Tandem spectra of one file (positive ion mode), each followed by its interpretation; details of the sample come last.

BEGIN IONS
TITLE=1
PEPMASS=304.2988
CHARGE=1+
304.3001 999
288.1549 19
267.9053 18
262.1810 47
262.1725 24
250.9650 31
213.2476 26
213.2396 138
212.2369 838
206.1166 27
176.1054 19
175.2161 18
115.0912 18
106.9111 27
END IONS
Benzododecinium, CCCCCCCCCCCC[N+](C)(C)Cc1ccccc1 or a close isomer (C21H38N, [M]+). Class: Benzene and substituted derivatives. Observed at 21.9 min. CE 15.
Peak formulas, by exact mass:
304.3001 C21H38N+ precursor
212.2369 C14H30N+
Ranked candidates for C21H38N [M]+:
Benzododecinium, CCCCCCCCCCCC[N+](C)(C)Cc1ccccc1: 0.94
none of these: 0.06

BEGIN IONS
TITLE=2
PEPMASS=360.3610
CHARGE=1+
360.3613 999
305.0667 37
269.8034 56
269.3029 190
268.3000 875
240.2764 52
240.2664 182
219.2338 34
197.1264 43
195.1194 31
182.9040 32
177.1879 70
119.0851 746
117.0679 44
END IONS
The ion is C25H46N+. Class: Benzene and substituted derivatives. Observed at 1.6 min. CE 15.
Peak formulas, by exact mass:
360.3613 C25H46N+ precursor
268.3000 C18H38N+
119.0851 C9H11+
Ranked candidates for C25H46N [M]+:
Cetalkonium, CCCCCCCCCCCCCCCC[N+](C)(C)Cc1ccccc1: 0.10
none of these: 0.90

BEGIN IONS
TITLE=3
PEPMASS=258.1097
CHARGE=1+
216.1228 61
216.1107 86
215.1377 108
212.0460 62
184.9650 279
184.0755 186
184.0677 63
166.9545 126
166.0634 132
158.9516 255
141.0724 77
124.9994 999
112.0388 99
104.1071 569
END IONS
The ion is C8H21NO6P+. Observed at 10.8 min. CE 15.
Peak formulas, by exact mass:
166.0634 C5H13NO3P+
124.9994 C2H6O4P+
112.0388 C5H6NO2+
104.1071 C5H14NO+

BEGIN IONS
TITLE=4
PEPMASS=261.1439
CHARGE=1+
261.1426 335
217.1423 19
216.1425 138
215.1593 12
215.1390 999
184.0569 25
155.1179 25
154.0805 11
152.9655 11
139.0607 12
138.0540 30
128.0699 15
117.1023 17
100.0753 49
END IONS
Likely formula C11H20N2O5 ([M+H]+, ion C11H21N2O5+). Class: Carboxylic acids and derivatives. Observed at 11.0 min. CE 15.
Peak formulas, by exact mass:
261.1426 C11H21N2O5+ precursor
215.1390 C10H19N2O3+
100.0753 C5H10NO+

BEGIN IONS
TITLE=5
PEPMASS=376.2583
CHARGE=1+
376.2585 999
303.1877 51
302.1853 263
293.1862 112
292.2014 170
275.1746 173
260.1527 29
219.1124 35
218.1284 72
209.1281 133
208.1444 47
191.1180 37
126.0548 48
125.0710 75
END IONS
The ion is C21H34N3O3+. Class: Benzene and substituted derivatives. Observed at 1.3 min. CE 15.
Peak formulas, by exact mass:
376.2585 C21H34N3O3+ precursor
302.1853 C17H24N3O2+
293.1862 C16H25N2O3+
292.2014 C16H26N3O2+
275.1746 C16H23N2O2+
260.1527 C15H20N2O2+•
219.1124 C12H15N2O2+
218.1284 C12H16N3O+
209.1281 C11H17N2O2+
208.1444 C11H18N3O+
191.1180 C11H15N2O+
126.0548 C6H8NO2+
125.0710 C6H9N2O+

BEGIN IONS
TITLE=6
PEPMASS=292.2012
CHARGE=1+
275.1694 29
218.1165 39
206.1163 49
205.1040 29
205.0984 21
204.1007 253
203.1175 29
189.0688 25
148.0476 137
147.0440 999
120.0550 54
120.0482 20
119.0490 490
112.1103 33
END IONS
Likely formula C16H25N3O2 ([M+H]+, ion C16H26N3O2+). Observed at 7.3 min. CE 15.
Peak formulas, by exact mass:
147.0440 C9H7O2+
119.0490 C8H7O+
Ranked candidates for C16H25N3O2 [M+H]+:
p-Coumaroyl spermidine, NCCCNCCCCNC(=O)C=Cc1ccc(O)cc1: 0.18
NCCCCNCCCNC(=O)C=Cc1ccc(O)cc1 (in silico): 0.16
none of these: 0.66

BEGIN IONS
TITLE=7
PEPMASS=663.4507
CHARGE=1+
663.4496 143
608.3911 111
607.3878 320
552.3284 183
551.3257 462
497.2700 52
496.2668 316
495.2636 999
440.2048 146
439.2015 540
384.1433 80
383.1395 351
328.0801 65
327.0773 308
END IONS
[M+H]+, C42H63O4P, CC(C)(C)c1ccc(OP(=O)(Oc2ccc(C(C)(C)C)cc2C(C)(C)C)Oc2ccc(C(C)(C)C)cc2C(C)(C)C)c(C(C)(C)C)c1, Tris(2,4-di-tert-butylphenyl)phosphate [level 2]. (Organic phosphoric acids and derivatives). Observed at 1.2 min. CE 15.
Peak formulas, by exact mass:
663.4496 C42H64O4P+ precursor
551.3257 C34H48O4P+
495.2636 C30H40O4P+
439.2015 C26H32O4P+
383.1395 C22H24O4P+
327.0773 C18H16O4P+

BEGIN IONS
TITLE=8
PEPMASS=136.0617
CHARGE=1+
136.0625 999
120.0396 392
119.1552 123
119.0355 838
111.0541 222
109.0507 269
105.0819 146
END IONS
The ion is C5H6N5+. May be an in-source fragment. Observed at 11.1 min. CE 15.
Peak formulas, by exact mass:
136.0625 C5H6N5+ precursor
119.0355 C5H3N4+
109.0507 C4H5N4+

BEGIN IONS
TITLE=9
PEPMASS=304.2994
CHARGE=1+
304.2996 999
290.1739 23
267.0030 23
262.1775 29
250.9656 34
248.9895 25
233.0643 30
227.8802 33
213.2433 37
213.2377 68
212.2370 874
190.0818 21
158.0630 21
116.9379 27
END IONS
Benzododecinium, CCCCCCCCCCCC[N+](C)(C)Cc1ccccc1 or a close isomer (C21H38N, [M]+). Class: Benzene and substituted derivatives. Observed at 20.9 min. CE 15.
Peak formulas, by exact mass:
304.2996 C21H38N+ precursor
212.2370 C14H30N+
Ranked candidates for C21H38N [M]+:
Benzododecinium, CCCCCCCCCCCC[N+](C)(C)Cc1ccccc1: 0.94
none of these: 0.06

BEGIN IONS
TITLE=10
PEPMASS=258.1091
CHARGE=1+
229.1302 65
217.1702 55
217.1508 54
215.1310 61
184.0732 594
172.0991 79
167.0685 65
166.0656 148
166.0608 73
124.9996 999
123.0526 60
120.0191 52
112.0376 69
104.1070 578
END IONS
The ion is C8H21NO6P+. Class: Glycerophospholipids. Observed at 10.1 min. CE 15.
Peak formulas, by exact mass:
184.0732 C5H15NO4P+
124.9996 C2H6O4P+
104.1070 C5H14NO+

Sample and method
Acquired on: Waters SYNAPT G2-S
